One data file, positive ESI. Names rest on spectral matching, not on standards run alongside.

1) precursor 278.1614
86.0970 : 0.094 = C5H12N+, 87.0314 : 0.034, 88.0405 : 0.024
98.0958 : 0.027, 128.1076 : 0.035, 140.1078 : 0.043 = C8H14NO+
145.0745 : 0.084, 156.1025 : 0.030, 196.1352 : 0.056 = C11H18NO2+
214.1455 : 0.432 = C11H20NO3+, 215.1499 : 0.055, 232.1561 : 0.142 = C11H22NO4+
233.1605 : 0.021, 242.1407 : 0.329 = C12H20NO4+, 243.1444 : 0.039
260.1512 : 1.000 = C12H22NO5+, 261.1550 : 0.153, 278.1609 : 0.041 = C12H24NO6+ (precursor)
-> Likely formula C12H23NO6 ([M+H]+, ion C12H24NO6+). Estimated probability 0.99. Eluted at 79 s.

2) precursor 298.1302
79.0523 : 0.071, 84.0448 : 0.096 = C4H6NO+, 91.0584 : 0.086
103.0554 : 0.115 = C8H7+, 105.0702 : 0.104 = C8H9+, 108.0442 : 0.094 = C6H6NO+
120.0822 : 0.182 = C8H10N+, 127.9609 : 0.075, 130.0726 : 0.072
131.0602 : 0.086, 132.0817 : 0.104 = C9H10N+, 152.0600 : 0.304
153.0581 : 0.077, 158.0980 : 0.082 = C11H12N+, 169.0708 : 0.085 = C5H13O6+
174.0901 : 0.086, 179.0040 : 0.085, 181.9373 : 0.077
216.1130 : 0.122, 224.9876 : 0.068, 234.1144 : 0.375 = C13H16NO3+
235.1146 : 0.115, 260.1503 : 0.100, 262.1099 : 0.270 = C14H16NO4+
280.1195 : 1.000 = C14H18NO5+, 281.1214 : 0.108, 296.1024 : 0.118
298.1338 : 0.124 = C14H20NO6+ (precursor)
-> The ion is C14H20NO6+. Estimated probability 0.91. Eluted at 94 s.

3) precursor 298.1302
87.0316 : 0.116, 103.0573 : 0.101, 105.0711 : 0.141 = C8H9+
113.9277 : 0.055, 114.0627 : 0.076, 120.0802 : 0.171
130.0699 : 0.137, 131.0595 : 0.135, 132.0815 : 0.206 = C9H10N+
144.0782 : 0.060, 152.0598 : 0.136, 162.0938 : 0.074
163.0746 : 0.056, 170.0717 : 0.051, 174.0906 : 0.050
178.0845 : 0.072, 192.0889 : 0.079, 226.1011 : 0.051
234.1138 : 0.476 = C13H16NO3+, 235.1153 : 0.116, 241.0478 : 0.056
252.1296 : 0.063, 262.1099 : 0.515 = C14H16NO4+, 263.1162 : 0.160
280.1198 : 1.000 = C14H18NO5+, 282.1333 : 0.054, 295.8775 : 0.051
296.0965 : 0.125
-> Likely formula C14H19NO6 ([M+H]+, ion C14H20NO6+). Estimated probability 0.93. Eluted at 98 s.
Possible structures for C14H19NO6 [M+H]+ (probability): O=C(O)C(Cc1ccccc1)NCC1(O)OCC(O)C1O, p=22%; O=C(O)C(Cc1ccccc1)NCC(=O)C(O)C(O)CO, p=10%; other, p=68%

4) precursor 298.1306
87.0312 : 0.040, 120.0811 : 0.269 = C8H10N+, 126.0584 : 0.053
130.0654 : 0.118 = C9H8N+, 131.0482 : 0.072, 132.0830 : 0.136
144.0926 : 0.071, 147.1149 : 0.043, 155.0869 : 0.070 = C12H11+
156.0815 : 0.050 = C11H10N+, 166.0890 : 0.048, 185.0640 : 0.058
190.0844 : 0.050, 196.0945 : 0.071, 198.0915 : 0.059
206.1248 : 0.040, 216.1014 : 0.061, 223.0517 : 0.040
223.9820 : 0.043, 234.1149 : 0.456 = C13H16NO3+, 239.0466 : 0.038
252.1245 : 0.117 = C13H18NO4+, 262.1096 : 0.215 = C14H16NO4+, 263.1190 : 0.040
273.9233 : 0.043, 280.1189 : 1.000 = C14H18NO5+, 281.1221 : 0.313
282.1292 : 0.113
-> The ion is C14H20NO6+. Estimated probability 0.93. Eluted at 99 s.

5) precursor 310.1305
83.0571 : 0.124, 97.0285 : 0.247 = C5H5O2+, 103.0564 : 0.167
120.0824 : 0.146 = C8H10N+, 127.0414 : 0.179 = C9H5N+•, 130.0661 : 0.131 = C9H8N+
132.0809 : 0.199 = C9H10N+, 138.0566 : 0.116 = C7H8NO2+, 143.1153 : 0.131
161.0690 : 0.179, 163.0053 : 0.126, 166.0867 : 0.427 = C9H12NO2+
176.9886 : 0.121, 178.0865 : 0.146 = C10H12NO2+, 190.9993 : 0.146
191.0169 : 0.184, 239.0401 : 0.197, 244.1064 : 0.159
246.1137 : 0.182 = C14H16NO3+, 264.1249 : 0.485 = C14H18NO4+, 265.1360 : 0.126
281.0447 : 0.154, 282.1288 : 0.197, 283.0289 : 0.119
283.1506 : 0.121, 292.1203 : 0.972 = C15H18NO5+, 293.1249 : 0.121
310.1322 : 1.000 = C15H20NO6+ (precursor)
-> The ion is C15H20NO6+. Estimated probability 0.91. Eluted at 100 s.

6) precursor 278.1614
86.0966 : 0.057 = C5H12N+, 87.0316 : 0.052, 88.0402 : 0.045 = C3H6NO2+
128.1079 : 0.037, 132.1036 : 0.021, 140.1077 : 0.047 = C8H14NO+
145.0746 : 0.140, 156.1034 : 0.031, 196.1342 : 0.021
204.0898 : 0.023, 214.1453 : 0.316 = C11H20NO3+, 215.1485 : 0.054
232.1563 : 0.125 = C11H22NO4+, 242.1408 : 0.437 = C12H20NO4+, 243.1436 : 0.084
260.1514 : 1.000 = C12H22NO5+, 261.1541 : 0.174, 278.1647 : 0.021 = C12H24NO6+ (precursor)
-> Likely formula C12H23NO6 ([M+H]+, ion C12H24NO6+). Estimated probability 0.99. Eluted at 113 s.

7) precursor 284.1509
103.0541 : 0.031, 121.0663 : 0.446 = C8H9O+, 146.0829 : 0.075 = C6H12NO3+
248.1274 : 0.020, 266.1415 : 1.000 = C14H20NO4+, 267.1429 : 0.224
268.1416 : 0.024, 284.1499 : 0.078 = C14H22NO5+ (precursor)
-> Likely formula C14H21NO5 ([M+H]+, ion C14H22NO5+). Estimated probability 0.91. Eluted at 121 s.

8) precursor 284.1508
93.0694 : 0.037, 121.0658 : 0.485 = C8H9O+, 122.0697 : 0.041
146.0823 : 0.055 = C6H12NO3+, 150.0928 : 0.026, 266.1410 : 1.000 = C14H20NO4+
267.1443 : 0.204, 284.1499 : 0.072 = C14H22NO5+ (precursor)
-> Likely formula C14H21NO5 ([M+H]+, ion C14H22NO5+). Estimated probability 0.91. Eluted at 122 s.

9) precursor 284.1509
93.0697 : 0.022, 121.0654 : 0.467 = C8H9O+, 122.0692 : 0.044
146.0822 : 0.021, 150.0906 : 0.029, 266.1401 : 1.000 = C14H20NO4+
267.1436 : 0.223, 268.1460 : 0.042, 284.1518 : 0.117 = C14H22NO5+ (precursor)
-> Likely formula C14H21NO5 ([M+H]+, ion C14H22NO5+). Estimated probability 0.91. Eluted at 123 s.

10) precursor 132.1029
84.9603 : 0.027, 85.0660 : 0.040 = C5H9O+, 86.0660 : 0.043
86.0971 : 1.000 = C5H12N+, 93.0210 : 0.050, 102.9682 : 0.029
113.0610 : 0.102, 113.9608 : 0.034, 120.0365 : 0.043
128.9812 : 0.034, 132.1016 : 0.695 = C6H14NO2+ (precursor)
-> Likely formula C6H13NO2 ([M+H]+, ion C6H14NO2+). Class: Carboxylic acids and derivatives. Estimated probability 0.98. Eluted at 123 s.
Possible structures for C6H13NO2 [M+H]+ (probability): Isoleucine, CCC(C)C(N)C(=O)O, p=29%; Leucine, CC(C)CC(N)C(=O)O, p=5%; other, p=66%

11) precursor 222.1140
84.9611 : 0.050, 118.0664 : 0.039, 118.9447 : 0.058
119.0729 : 0.116 = C8H9N+•, 120.0814 : 0.345 = C8H10N+, 121.0839 : 0.023
131.0526 : 0.022, 143.0728 : 0.039, 158.0975 : 0.144 = C11H12N+
176.1082 : 1.000 = C11H14NO+, 177.1103 : 0.087, 179.0242 : 0.022
183.0149 : 0.023, 193.0090 : 0.028, 222.1144 : 0.174 = C12H16NO3+ (precursor)
-> Likely formula C12H15NO3 ([M+H]+, ion C12H16NO3+). Class: Carboxylic acids and derivatives. Estimated probability 0.98. Eluted at 129 s.
Possible structures for C12H15NO3 [M+H]+ (probability): 2-(2-oxopropylamino)-3-phenylpropanoic acid, CC(=O)CNC(Cc1ccccc1)C(=O)O, p=17%; other, p=83%

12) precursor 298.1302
79.0547 : 0.099 = C6H7+, 86.0981 : 0.078, 87.0309 : 0.213
91.0546 : 0.110 = C7H7+, 103.0549 : 0.160 = C8H7+, 105.0695 : 0.119
109.0659 : 0.089 = C7H9O+, 111.0428 : 0.069, 115.0337 : 0.068
117.0594 : 0.117, 120.0633 : 0.080, 120.0822 : 0.158 = C8H10N+
121.0827 : 0.071, 131.0575 : 0.128, 132.0796 : 0.371
138.0949 : 0.069, 145.0578 : 0.073, 145.0780 : 0.066
153.1391 : 0.066, 162.0918 : 0.099 = C10H12NO+, 166.0890 : 0.110
185.0265 : 0.085, 195.1486 : 0.080, 234.1091 : 0.426
252.1311 : 0.128, 280.1186 : 1.000 = C14H18NO5+, 281.1273 : 0.082
296.1209 : 0.082
-> The ion is C14H20NO6+. Estimated probability 0.90. Eluted at 130 s.

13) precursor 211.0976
84.9603 : 0.120, 99.0033 : 0.132, 105.0344 : 0.257 = C7H5O+
107.0919 : 0.070, 108.9945 : 0.056, 113.0574 : 0.060
121.0784 : 0.054, 125.9867 : 0.090, 129.0525 : 0.056
136.0360 : 0.065, 144.9635 : 0.060, 145.9283 : 0.060
149.0600 : 1.000 = C9H9O2+, 150.0578 : 0.091, 150.9351 : 0.047
151.0847 : 0.063, 154.0747 : 0.081, 163.9302 : 0.058
166.0519 : 0.065, 167.9211 : 0.039, 170.0408 : 0.035
183.1480 : 0.047, 187.1196 : 0.063, 192.9733 : 0.079
193.0007 : 0.054, 193.1087 : 0.035, 195.0818 : 0.067
-> Likely formula C11H14O4 ([M+H]+, ion C11H15O4+). Estimated probability 0.90. Eluted at 138 s.
Possible structures for C11H14O4 [M+H]+ (probability): 2-(2-Hydroxyethoxy)ethyl benzoate, O=C(OCCOCCO)c1ccccc1, p=48%; other, p=52%

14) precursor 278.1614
86.0989 : 0.075, 87.0299 : 0.038, 91.0547 : 0.026
119.0500 : 0.053 = C8H7O+, 128.1067 : 0.030, 129.0583 : 0.035
129.1119 : 0.033, 132.1028 : 0.039, 134.1079 : 0.025
136.0770 : 0.258 = C8H10NO+, 145.0745 : 0.156, 165.0103 : 0.029
175.0889 : 0.046, 196.1333 : 0.038, 200.0701 : 0.030
202.1058 : 0.035, 204.0954 : 0.029, 204.1180 : 0.026
214.1451 : 0.284 = C11H20NO3+, 215.1502 : 0.063, 219.0573 : 0.027
232.1545 : 0.135 = C11H22NO4+, 242.1413 : 0.262 = C12H20NO4+, 242.2103 : 0.041
243.1420 : 0.052, 260.1519 : 1.000 = C12H22NO5+, 261.1518 : 0.098
262.1641 : 0.028
-> Likely formula C12H23NO6 ([M+H]+, ion C12H24NO6+). Estimated probability 0.95. Eluted at 143 s.

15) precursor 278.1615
80.0511 : 0.022, 83.0518 : 0.023, 86.0980 : 0.089
88.0409 : 0.049, 91.0528 : 0.041, 119.0503 : 0.038
129.0586 : 0.045, 132.1035 : 0.034, 133.1076 : 0.024
136.0776 : 0.380, 145.0744 : 0.168, 166.9731 : 0.023
200.0708 : 0.027, 201.1277 : 0.023, 214.1459 : 0.410 = C11H20NO3+
215.1478 : 0.048, 221.0953 : 0.070, 224.1295 : 0.035
232.1598 : 0.120, 235.0480 : 0.029, 242.1091 : 0.055
242.1406 : 0.423 = C12H20NO4+, 243.1426 : 0.078, 246.0746 : 0.031
260.1508 : 1.000 = C12H22NO5+, 261.1518 : 0.139, 262.1647 : 0.029
263.1135 : 0.022
-> Likely formula C12H23NO6 ([M+H]+, ion C12H24NO6+). Estimated probability 0.95. Eluted at 145 s.

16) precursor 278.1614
86.0961 : 0.072 = C5H12N+, 87.0321 : 0.044, 88.0384 : 0.052
91.0530 : 0.028, 114.0399 : 0.037, 122.0592 : 0.032
129.0569 : 0.031, 132.1024 : 0.031, 136.0766 : 0.420 = C8H10NO+
140.1130 : 0.042, 145.0742 : 0.133, 166.0866 : 0.024
174.1149 : 0.040, 187.0335 : 0.029, 200.0681 : 0.036
204.0909 : 0.045, 207.0043 : 0.025, 214.1440 : 0.280 = C11H20NO3+
215.1510 : 0.047, 224.1268 : 0.027, 232.1568 : 0.131 = C11H22NO4+
234.1161 : 0.027, 235.1129 : 0.034, 242.1395 : 0.369 = C12H20NO4+
243.1424 : 0.085, 246.0820 : 0.065, 260.1510 : 1.000 = C12H22NO5+
261.1572 : 0.122
-> Likely formula C12H23NO6 ([M+H]+, ion C12H24NO6+). Estimated probability 0.95. Eluted at 145 s.

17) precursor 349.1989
83.0509 : 0.046, 86.0971 : 0.100 = C5H12N+, 110.0615 : 0.074 = C6H8NO+
140.1094 : 0.045, 156.1031 : 0.035, 176.1077 : 0.040
178.1239 : 0.183 = C11H16NO+, 180.1392 : 0.084 = C11H18NO+, 181.1452 : 0.037
186.1125 : 0.052, 196.1339 : 0.091 = C11H18NO2+, 201.1250 : 0.067 = C9H17N2O3+
203.1407 : 0.149 = C9H19N2O3+, 213.1259 : 0.040, 214.1453 : 0.242 = C11H20NO3+
216.0975 : 0.038, 233.1479 : 0.030, 267.1344 : 0.045 = C13H19N2O4+
267.1700 : 0.038, 295.1682 : 1.000 = C15H23N2O4+, 296.1714 : 0.126
297.1720 : 0.047, 311.1617 : 0.031, 313.1780 : 0.267 = C15H25N2O5+
314.1824 : 0.070, 331.1878 : 0.165 = C15H27N2O6+, 332.1891 : 0.049
349.1979 : 0.077 = C15H29N2O7+ (precursor)
-> Likely formula C15H28N2O7 ([M+H]+, ion C15H29N2O7+). Estimated probability 0.84. Eluted at 147 s.

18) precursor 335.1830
84.0459 : 0.069 = C4H6NO+, 84.0807 : 0.053 = C5H10N+, 86.0967 : 0.134 = C5H12N+
95.0509 : 0.075, 110.0607 : 0.126 = C6H8NO+, 122.0606 : 0.053 = C7H8NO+
126.0521 : 0.038, 130.0649 : 0.053 = C9H8N+, 136.0757 : 0.098 = C8H10NO+
137.0606 : 0.038, 138.0935 : 0.050, 140.1079 : 0.057 = C8H14NO+
168.0666 : 0.049 = C8H10NO3+, 176.0894 : 0.038, 178.1252 : 0.142
180.1393 : 0.077 = C11H18NO+, 182.0872 : 0.050, 182.1473 : 0.047
189.1239 : 0.084 = C8H17N2O3+, 196.1291 : 0.040, 214.1460 : 0.102 = C11H20NO3+
281.1512 : 1.000 = C14H21N2O4+, 282.1552 : 0.266, 299.1637 : 0.277
300.1655 : 0.047, 302.1616 : 0.050, 317.1732 : 0.172 = C14H25N2O6+
318.1528 : 0.177
-> Ion formula probably C14H27N2O7+. Estimated probability 0.51. Eluted at 147 s.

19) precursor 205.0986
115.0553 : 0.048 = C9H7+, 117.0583 : 0.042, 118.0663 : 0.174 = C8H8N+
132.0827 : 0.035, 143.0737 : 0.082, 144.0817 : 0.187 = C10H10N+
146.0616 : 0.322 = C9H8NO+, 147.0642 : 0.041, 159.0940 : 0.050
160.0943 : 0.031, 170.0609 : 0.032 = C11H8NO+, 188.0723 : 1.000 = C11H10NO2+
189.0743 : 0.116, 205.1004 : 0.086 = C11H13N2O2+ (precursor)
-> Neutral formula C11H12N2O2 ([M+H]+); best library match Tryptophan, SMILES c1ccc2c(CC(N)C(=O)O)c[nH]c2c1. The spectrum does not separate it from O=C(O)CNCc1c[nH]c2ccccc12. Eluted at 148 s.

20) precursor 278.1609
84.0812 : 0.048 = C5H10N+, 86.0970 : 0.124 = C5H12N+, 87.0328 : 0.080
88.0395 : 0.079 = C3H6NO2+, 91.0542 : 0.036, 98.0971 : 0.040 = C6H12N+
111.0440 : 0.030, 116.0708 : 0.125 = C5H10NO2+, 122.0619 : 0.035
128.1084 : 0.063 = C7H14NO+, 132.1013 : 0.048, 136.0768 : 0.159 = C8H10NO+
140.1079 : 0.075 = C8H14NO+, 142.1259 : 0.024, 144.1027 : 0.035
145.0735 : 0.227, 156.1020 : 0.076 = C8H14NO2+, 159.1171 : 0.025
196.1343 : 0.037, 204.0868 : 0.025, 214.1445 : 0.361 = C11H20NO3+
215.1494 : 0.087, 232.1573 : 0.154, 242.1404 : 0.368 = C12H20NO4+
243.1425 : 0.068, 260.1505 : 1.000 = C12H22NO5+, 261.1540 : 0.116
262.1135 : 0.029
-> Likely formula C12H23NO6 ([M+H]+, ion C12H24NO6+). Estimated probability 0.97. Eluted at 152 s.

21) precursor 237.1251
84.0812 : 0.048 = C5H10N+, 86.0977 : 0.114 = C5H12N+, 90.0601 : 0.025
103.0542 : 0.053 = C8H7+, 109.0775 : 0.040, 110.0718 : 0.047
120.0817 : 0.937 = C8H10N+, 121.0850 : 0.120, 129.1030 : 0.051 = C6H13N2O+
146.0924 : 0.027, 149.0414 : 0.030, 151.0881 : 0.026
153.0988 : 0.041, 159.1139 : 0.029, 165.1421 : 0.035
166.0876 : 1.000 = C9H12NO2+, 167.0904 : 0.085, 173.1305 : 0.066
175.1235 : 0.032, 183.1103 : 0.032, 191.1158 : 0.077
193.0613 : 0.026, 195.1479 : 0.031, 201.1293 : 0.050
218.1142 : 0.028, 220.1345 : 0.029, 227.1143 : 0.034
237.1248 : 0.126 = C12H17N2O3+ (precursor)
-> Likely formula C12H16N2O3 ([M+H]+, ion C12H17N2O3+). Class: Carboxylic acids and derivatives. Estimated probability 0.94. Eluted at 153 s.
Possible structures for C12H16N2O3 [M+H]+ (probability): Ala-phe, CC(N)C(=O)NC(Cc1ccccc1)C(=O)O, p=29%; other, p=71%

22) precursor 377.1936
84.0811 : 0.078 = C5H10N+, 86.0962 : 0.081 = C5H12N+, 116.0709 : 0.155 = C5H10NO2+
120.0824 : 0.083 = C8H10N+, 129.1047 : 0.068, 144.0800 : 0.047
146.0589 : 0.048, 150.0917 : 0.075 = C9H12NO+, 180.1020 : 0.044 = C10H14NO2+
188.0721 : 0.067 = C11H10NO2+, 198.1146 : 0.204 = C10H16NO3+, 199.1013 : 0.041
199.1194 : 0.050, 215.1386 : 0.126, 216.1247 : 0.562 = C10H18NO4+
217.1287 : 0.085, 219.1485 : 0.051, 234.1368 : 0.061
244.0958 : 0.061, 293.1504 : 0.288 = C15H21N2O4+, 325.1784 : 0.162
341.1719 : 1.000 = C16H25N2O6+, 342.1748 : 0.103, 343.1842 : 0.049
359.1856 : 0.266, 360.1698 : 0.122, 375.2132 : 0.063
377.1921 : 0.162 = C16H29N2O8+ (precursor)
-> Likely formula C16H28N2O8 ([M+H]+, ion C16H29N2O8+). Estimated probability 0.78. Eluted at 154 s.

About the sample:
Source: Homo sapiens
MS platform: maXis
Material: stool
Clinical group: rotavirus vaccine responder
Cesarean delivery: No
Treatment: antibiotic use: Never
Extract: 90% ethanol
Title: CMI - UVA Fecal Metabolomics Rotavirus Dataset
